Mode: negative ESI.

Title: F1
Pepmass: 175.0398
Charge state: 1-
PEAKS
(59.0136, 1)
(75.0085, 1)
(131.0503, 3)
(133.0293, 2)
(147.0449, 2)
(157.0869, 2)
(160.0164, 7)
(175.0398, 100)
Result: C10H7O3-; most likely C10H8O3 as [M-H]-. No structure assigned. Confidence 0.96. Energy setting: 27.5.
Assigned peaks: 175.0398 C10H7O3- (precursor); 147.0449 C9H7O2- (loss of CO); 133.0293 C8H5O2- (loss of C2H2O); 131.0503 C9H7O- (loss of CO2); 75.0085 C2H3O3-; 59.0136 C2H3O2-
Candidates for C10H8O3 [M-H]-, with the chance of each: 16% 8-Hydroxy-4-methylcoumarin, Cc1cc(=O)oc2c(O)cccc12; 5% Cc1cc(=O)oc2ccc(O)cc12; 4% 4-Methylumbelliferone, Cc1cc(=O)oc2cc(O)ccc12; 75% none of these

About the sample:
Organism listed for the study: Oryza sativa
MS platform: Q Exactive
Project: Reference metabolome of Oryza sativa, several tissues, redundant spectra removed
